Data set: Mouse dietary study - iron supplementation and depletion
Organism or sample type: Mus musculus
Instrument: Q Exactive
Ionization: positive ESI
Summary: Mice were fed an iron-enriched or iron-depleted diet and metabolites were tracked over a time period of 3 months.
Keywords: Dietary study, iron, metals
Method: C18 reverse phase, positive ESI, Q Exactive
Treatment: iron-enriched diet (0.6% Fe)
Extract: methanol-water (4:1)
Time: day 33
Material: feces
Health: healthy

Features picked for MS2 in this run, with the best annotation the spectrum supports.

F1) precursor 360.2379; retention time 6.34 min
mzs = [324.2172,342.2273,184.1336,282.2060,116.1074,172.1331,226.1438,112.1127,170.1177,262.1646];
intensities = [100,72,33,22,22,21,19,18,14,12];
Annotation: Best formula C18H33NO6 as [M+H]+; not identified further.
Fragment ions: 112.1127 C7H14N+; 116.1074 C6H14NO+; 170.1177 C9H16NO2+; 172.1331 C9H18NO2+; 184.1336 C10H18NO2+; 226.1438 C12H20NO3+; 262.1646 C12H24NO5+ loss of C6H10O; 282.2060 C16H28NO3+ loss of C2H6O3; 324.2172 C18H30NO4+ loss of 2 H2O; 342.2273 C18H32NO5+ loss of H2O

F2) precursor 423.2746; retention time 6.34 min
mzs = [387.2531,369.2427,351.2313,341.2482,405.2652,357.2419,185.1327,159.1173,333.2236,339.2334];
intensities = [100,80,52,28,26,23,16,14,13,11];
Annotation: Level 3: related to the [M+H]+ ion of 3a-7,12-diketo-cholanic-acid, CC(CCC(=O)O)C1CCC2C3C(=O)CC4CC(O)CCC4(C)C3CC(=O)C12C, with +H2O (+18.0106 Da). Ion formula C24H39O6+. The formula is firmer than the structure.
Fragment ions: 159.1173 C12H15+; 185.1327 C14H17+; 341.2482 C23H33O2+ loss of CH6O4; 351.2313 C24H31O2+ loss of H8O4; 369.2427 C24H33O3+ loss of 3 H2O; 387.2531 C24H35O4+ loss of 2 H2O; 405.2652 C24H37O5+ loss of H2O

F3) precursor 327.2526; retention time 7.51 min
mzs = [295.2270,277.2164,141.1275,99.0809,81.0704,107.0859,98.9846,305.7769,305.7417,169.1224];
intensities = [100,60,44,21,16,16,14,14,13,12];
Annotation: Ion C19H35O4+, likely [M+H]+ of C19H34O4; structure open. Likely class: Fatty Acyls.
Fragment ions: 81.0704 C6H9+; 99.0809 C6H11O+; 107.0859 C8H11+; 141.1275 C9H17O+; 169.1224 C10H17O2+; 277.2164 C18H29O2+ loss of CH6O2; 295.2270 C18H31O3+ loss of CH4O
Candidates for C19H34O4 [M+H]+, with the chance of each: methyl 9,12-dioxooctadecanoate, CCCCCCC(=O)CCC(=O)CCCCCCCC(=O)OC (0.22); methyl 8,11-dioxooctadecanoate, CCCCCCCC(=O)CCC(=O)CCCCCCC(=O)OC (0.03); something else (0.75)

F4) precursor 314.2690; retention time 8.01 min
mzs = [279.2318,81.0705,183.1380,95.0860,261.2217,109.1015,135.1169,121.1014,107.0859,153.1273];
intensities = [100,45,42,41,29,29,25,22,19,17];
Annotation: The ion is C18H36NO3+.
Fragment ions: 81.0705 C6H9+; 95.0860 C7H11+; 107.0859 C8H11+; 109.1015 C8H13+; 121.1014 C9H13+; 135.1169 C10H15+; 153.1273 C10H17O+; 183.1380 C11H19O2+; 261.2217 C18H29O+ loss of 2 H2O + NH3; 279.2318 C18H31O2+ loss of H2O + NH3

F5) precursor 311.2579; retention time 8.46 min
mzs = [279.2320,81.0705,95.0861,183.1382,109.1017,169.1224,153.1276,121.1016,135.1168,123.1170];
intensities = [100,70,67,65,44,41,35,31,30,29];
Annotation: The ion is C19H35O3+.
Fragment ions: 81.0705 C6H9+; 95.0861 C7H11+; 109.1017 C8H13+; 121.1016 C9H13+; 123.1170 C9H15+; 135.1168 C10H15+; 153.1276 C10H17O+; 169.1224 C10H17O2+; 183.1382 C11H19O2+; 279.2320 C18H31O2+ loss of CH4O
